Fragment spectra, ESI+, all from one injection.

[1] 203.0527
203.052   0.96 precursor
197.992   0.03
197.926   0.03
185.130   0.02
185.095   0.03
179.950   0.09
179.916   0.03
175.111   0.03
162.008   0.03
161.940   0.05
161.096   0.04
157.100   0.03
120.878   0.27
117.055   0.24 C5H9O3+ (loss of CH3NaO3)
87.044   0.05 C4H7O2+
85.029   1.00 C4H5O2+
82.945   0.05
80.948   0.04
Assignment: C6H12NaO6+; most likely C6H12O6 as [M+Na]+. No structure assigned. It comes off at 0.6 min.

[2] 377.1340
377.137   1.00 precursor
359.125   0.22 C18H19N2O6+ (loss of H2O)
359.083   0.05
341.110   0.05
336.153   0.03
333.184   0.04
331.128   0.07 C17H19N2O5+ (loss of CH2O2)
324.114   0.03
317.114   0.04 C16H17N2O5+ (loss of C2H4O2)
315.171   0.03
315.133   0.05 C17H19N2O4+ (loss of CH2O3)
314.095   0.03
313.113   0.04
296.085   0.04
239.105   0.03
196.097   0.03 C10H14NO3+
171.080   0.04 C12H11O+
111.044   0.03 C6H7O2+
Assignment: Composition C18H21N2O7+; not identified further. It comes off at 2.1 min.
Structure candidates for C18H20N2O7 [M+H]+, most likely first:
  CCc1cc(C(=O)O)cc2c1C1(OC2(C)O)C(=O)N2CCOCCN2C1=O (0.15)
  other (0.85)

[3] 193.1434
176.070   0.24
175.087   0.17
175.074   0.06
162.055   0.07
151.075   0.06
148.075   0.11
147.117   0.06
147.080   0.11
133.101   0.08
133.065   0.06
123.080   0.06 C8H11O+ (loss of CH10O3)
121.076   0.08
119.085   0.13
117.091   1.00 C6H13O2+ (loss of C3H8O2)
105.070   0.11 C8H9+ (loss of CH12O4)
99.080   0.09 C6H11O+ (loss of C3H10O3)
91.054   0.05 C7H7+
81.070   0.05 C6H9+
Assignment: C9H21O4+; most likely C9H20O4 as [M+H]+. No structure assigned. It comes off at 2.8 min.

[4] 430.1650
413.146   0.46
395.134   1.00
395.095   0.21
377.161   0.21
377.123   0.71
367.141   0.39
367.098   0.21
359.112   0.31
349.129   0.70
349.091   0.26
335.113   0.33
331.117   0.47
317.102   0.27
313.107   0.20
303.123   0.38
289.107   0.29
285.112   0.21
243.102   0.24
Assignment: Unassigned. It comes off at 3.0 min.

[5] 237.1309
237.131   0.47 precursor
167.053   0.17 C9H11OS+ (loss of C5H10)
139.021   1.00 C7H7OS+ (loss of C7H14)
125.006   0.14 C6H5OS+
111.117   0.28 C8H15+
95.049   0.03
Assignment: Composition C14H21OS+; not identified further. It comes off at 3.2 min.

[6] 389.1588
389.160   1.00 precursor
371.193   0.12
371.150   0.22 C21H23O6+ (loss of H2O)
354.126   0.22
353.140   0.12 C21H21O5+ (loss of 2 H2O)
343.155   0.20 C20H23O5+ (loss of CH2O2)
329.140   0.09
325.143   0.17 C20H21O4+ (loss of CH2O2 + H2O)
311.128   0.12 C19H19O4+ (loss of C2H6O3)
308.122   0.12
297.149   0.14 C19H21O3+ (loss of C2H4O4)
283.133   0.12 C18H19O3+
255.138   0.10 C17H19O2+
237.128   0.10 C17H17O+
189.091   0.09 C12H13O2+
135.080   0.09 C9H11O+
119.086   0.10 C9H11+
83.049   0.09 C5H7O+
Assignment: Composition C21H25O7+; not identified further. It comes off at 3.7 min.

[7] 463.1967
445.185   1.00 C24H29O8+ (loss of H2O)
431.172   0.64 C23H27O8+ (loss of CH4O)
427.213   0.63
399.177   0.74
385.164   0.69 C22H25O6+ (loss of C2H6O3)
367.154   0.62 C22H23O5+ (loss of C2H8O4)
357.168   0.58 C21H25O5+
353.174   0.58 C22H25O4+
339.159   0.67 C21H23O4+
325.144   0.62 C20H21O4+
321.147   0.52 C21H21O3+
191.106   0.54 C12H15O2+
173.096   0.68 C12H13O+
157.101   0.54 C12H13+
145.101   0.54 C11H13+
119.085   0.64 C9H11+
107.085   0.56 C8H11+
105.070   0.54 C8H9+
Assignment: Composition C24H31O9+; not identified further. It comes off at 4.4 min.

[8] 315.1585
315.159   1.00 precursor
297.149   0.22 C19H21O3+ (loss of H2O)
269.154   0.26 C18H21O2+ (loss of CH2O2)
255.138   0.15 C17H19O2+ (loss of C2H4O2)
255.102   0.14 C16H15O3+ (loss of C3H8O)
241.123   0.15 C16H17O2+ (loss of C3H6O2)
227.144   0.18 C16H19O+ (loss of C3H4O3)
227.106   0.15 C15H15O2+ (loss of C4H8O2)
223.148   0.14 C17H19+ (loss of C2H4O4)
223.112   0.13 C16H15O+ (loss of C3H8O3)
213.128   0.14 C15H17O+
213.091   0.13 C14H13O2+
209.133   0.21 C16H17+
195.117   0.14 C15H15+
171.117   0.16 C13H15+
169.101   0.15 C13H13+
157.101   0.15 C12H13+
119.086   0.13 C9H11+
Assignment: Composition C19H23O4+; not identified further. It comes off at 5.1 min.

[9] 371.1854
371.185   1.00 precursor
356.060   0.17
353.174   0.17 C22H25O4+ (loss of H2O)
325.179   0.13 C21H25O3+ (loss of CH2O2)
307.168   0.08 C21H23O2+ (loss of CH2O2 + H2O)
215.107   0.07 C14H15O2+
187.111   0.07 C13H15O+
183.117   0.07 C14H15+
173.096   0.10 C12H13O+
159.117   0.08 C12H15+
143.086   0.07 C11H11+
135.080   0.07 C9H11O+
123.081   0.07 C8H11O+
119.086   0.09 C9H11+
109.101   0.07 C8H13+
109.065   0.08 C7H9O+
107.085   0.11 C8H11+
95.086   0.11 C7H11+
Assignment: Composition C22H27O5+; not identified further. It comes off at 5.3 min.

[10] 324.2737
307.247   0.55 C16H35O5+ (loss of NH3)
307.190   0.30
307.153   0.13
289.180   0.24
261.184   0.15
261.148   0.11
250.107   0.07
243.174   0.08
233.154   0.54
187.148   0.06
175.133   0.08 C9H19O3+
173.154   1.00 C10H21O2+
135.081   0.14 C9H11O+
117.091   0.46 C6H13O2+
115.112   0.81 C7H15O+
109.101   0.06 C8H13+
101.096   0.08 C6H13O+
97.101   0.06 C7H13+
Assignment: C16H38NO5+; most likely C16H34O5 as [M+NH4]+. No structure assigned. Likely class: Organooxygen compounds. It comes off at 5.5 min.
Structure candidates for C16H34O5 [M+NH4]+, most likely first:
  CCCCOCC(C)OCC(C)OCC(C)OCC(C)O (0.09)
  3-[3-[3-(3-butoxypropoxy)propoxy]propoxy]propan-1-ol, CCCCOCCCOCCCOCCCOCCCO (0.08)
  other (0.83)

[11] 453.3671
453.368   0.04 precursor
435.356   0.06 C26H47N2O3+ (loss of H2O)
418.331   0.04 C26H44NO3+ (loss of H2O + NH3)
417.348   0.05 C26H45N2O2+ (loss of 2 H2O)
227.212   0.24 C13H27N2O+
226.180   0.06 C13H24NO2+
210.185   1.00 C13H24NO+
209.201   0.06 C13H25N2+
196.170   0.02
135.117   0.03
133.101   0.03
121.101   0.03
119.086   0.03
109.101   0.04 C8H13+
107.086   0.04
95.085   0.06 C7H11+
93.070   0.03
81.070   0.05 C6H9+
Assignment: Tentative composition C26H49N2O4+. It comes off at 5.7 min.

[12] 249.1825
249.183   1.00 precursor
231.173   0.05 C14H24NaO+ (loss of H2O)
231.138   0.15
189.164   0.05 C14H21+ (loss of H5NaO2)
189.127   0.06
179.070   0.05
175.112   0.14
149.060   0.15
147.117   0.05 C11H15+
135.080   0.15
133.101   0.06 C10H13+
123.117   0.06 C9H15+
121.101   0.05 C9H13+
119.086   0.05 C9H11+
109.101   0.09 C8H13+
95.085   0.13 C7H11+
85.065   0.70 C5H9O+
81.070   0.09 C6H9+
Assignment: C14H26NaO2+; most likely C14H26O2 as [M+Na]+. No structure assigned. Another ion of the same compound would help confirm this. It comes off at 5.7 min.

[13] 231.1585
217.143   0.68 C11H21O4+ (loss of CH2)
203.127   0.29 C10H19O4+ (loss of C2H4)
171.102   0.30 C9H15O3+ (loss of C3H8O)
153.091   0.20 C9H13O2+ (loss of C3H10O2)
149.096   0.16 C10H13O+ (loss of C2H10O3)
147.065   0.93 C6H11O4+ (loss of C6H12)
139.112   0.69 C9H15O+ (loss of C3H8O3)
135.080   0.21 C9H11O+ (loss of C3H12O3)
129.055   1.00 C6H9O3+
125.096   0.84 C8H13O+
121.101   0.54 C9H13+
111.044   0.65 C6H7O2+
107.085   0.38 C8H11+
101.060   0.58 C5H9O2+
97.101   0.70 C7H13+
93.070   0.22 C7H9+
83.086   0.22 C6H11+
81.070   0.22 C6H9+
Assignment: C12H23O4+; most likely C12H22O4 as [M+H]+. No structure assigned. Likely class: Fatty Acyls. It comes off at 5.7 min.

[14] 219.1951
163.148   0.07
163.133   0.06 C8H19O3+ (loss of C4H8)
149.132   0.02
145.122   0.07 C8H17O2+ (loss of C4H10O)
135.117   0.04
121.101   0.06 C9H13+ (loss of C3H14O3)
107.085   0.04 C8H11+
107.070   0.19 C4H11O3+
101.096   0.31 C6H13O+
89.060   1.00
83.086   0.15 C6H11+
Assignment: Composition C12H27O3+; not identified further. Likely class: Organooxygen compounds. It comes off at 5.8 min.

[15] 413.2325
413.234   0.26 precursor
159.117   0.03
149.096   0.03
137.096   0.04
135.117   0.04
133.101   0.03
123.117   0.04 C9H15+
123.080   0.03
121.101   0.04
119.085   0.04 C9H11+
115.075   1.00 C6H11O2+
111.080   0.03
109.101   0.10 C8H13+
109.065   0.03
107.085   0.05 C8H11+
95.086   0.08 C7H11+
93.070   0.04
81.070   0.05 C6H9+
Assignment: Precursor ion composition C25H33O5+; no structure assigned. It comes off at 5.9 min.

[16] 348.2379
317.196   0.25 C16H29O6+ (loss of CH5N)
299.187   0.11
281.175   0.10 C16H25O4+ (loss of CH9NO2)
267.159   0.13 C15H23O4+ (loss of C2H11NO2)
171.138   0.37 C10H19O2+
161.081   0.76 C7H13O4+
147.065   0.19 C6H11O4+
143.070   0.59 C7H11O3+
139.112   0.60 C9H15O+
129.055   0.60 C6H9O3+
121.101   0.14 C9H13+
115.075   0.50 C6H11O2+
111.044   1.00 C6H7O2+
101.060   0.24 C5H9O2+
97.065   0.12 C6H9O+
95.086   0.14 C7H11+
83.049   0.14 C5H7O+
81.070   0.11 C6H9+
Assignment: C17H34NO6+; most likely C17H30O6 as [M+NH4]+. No structure assigned. Likely class: Fatty Acyls. It comes off at 5.9 min.

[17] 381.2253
381.225   1.00 precursor
214.189   0.05
153.092   0.04 C9H13O2+
147.117   0.04 C11H15+
145.101   0.04 C11H13+
135.117   0.05 C10H15+
133.101   0.06 C10H13+
123.116   0.06 C9H15+
123.080   0.07 C8H11O+
121.101   0.07 C9H13+
119.086   0.05 C9H11+
111.081   0.04 C7H11O+
109.101   0.13 C8H13+
107.085   0.08 C8H11+
95.086   0.09 C7H11+
93.070   0.05 C7H9+
83.086   0.04 C6H11+
81.070   0.08 C6H9+
Assignment: C19H34NaO6+; most likely C19H34O6 as [M+Na]+. No structure assigned. Likely class: Fatty Acyls. Another ion of the same compound would help confirm this. It comes off at 5.9 min.

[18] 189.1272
189.127   1.00 precursor
171.117   0.16 C13H15+ (loss of H2O)
161.132   0.01 C12H17+ (loss of CO)
159.117   0.01
156.093   0.07 C12H12+•
147.117   0.03 C11H15+ (loss of C2H2O)
145.101   0.02 C11H13+ (loss of C2H4O)
143.086   0.01
133.101   0.01 C10H13+ (loss of C3H4O)
119.086   0.26 C9H11+ (loss of C4H6O)
105.070   0.01
91.054   0.01
Assignment: C13H17O+; most likely C13H16O as [M+H]+. No structure assigned. It comes off at 5.9 min.

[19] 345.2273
313.176   0.09
296.230   0.08
185.153   0.13 C11H21O2+
161.081   0.45 C7H13O4+
153.127   0.36 C10H17O+
147.065   0.16 C6H11O4+
143.070   0.40 C7H11O3+
135.117   0.32 C10H15+
129.055   0.64 C6H9O3+
115.075   0.54 C6H11O2+
111.044   1.00 C6H7O2+
107.086   0.09 C8H11+
101.060   0.33 C5H9O2+
97.065   0.16 C6H9O+
95.086   0.11 C7H11+
93.070   0.10 C7H9+
83.049   0.18 C5H7O+
81.070   0.11 C6H9+
Assignment: C18H33O6+; most likely C18H32O6 as [M+H]+. No structure assigned. Likely class: Fatty Acyls. It comes off at 6.0 min.

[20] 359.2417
303.159   0.30
247.096   0.10
213.185   0.23 C13H25O2+
181.159   0.28 C12H21O+
163.148   0.33 C12H19+
135.117   0.08 C10H15+
129.055   1.00 C6H9O3+
121.101   0.12 C9H13+
115.039   0.13 C5H7O3+
111.044   0.10 C6H7O2+
109.101   0.09 C8H13+
107.085   0.10 C8H11+
101.060   0.94 C5H9O2+
97.101   0.10 C7H13+
95.086   0.12 C7H11+
87.044   0.14 C4H7O2+
83.086   0.12 C6H11+
81.070   0.12 C6H9+
Assignment: C19H35O6+; most likely C19H34O6 as [M+H]+. No structure assigned. Likely class: Fatty Acyls. It comes off at 6.1 min.

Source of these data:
Source given for the study: environmental samples
Acquired on: Q Exactive
Extract: solid phase extraction (PPL), methanol
Material: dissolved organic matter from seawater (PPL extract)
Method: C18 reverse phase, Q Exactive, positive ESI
Data set: Lab ETNP 2017 and 2018
Repository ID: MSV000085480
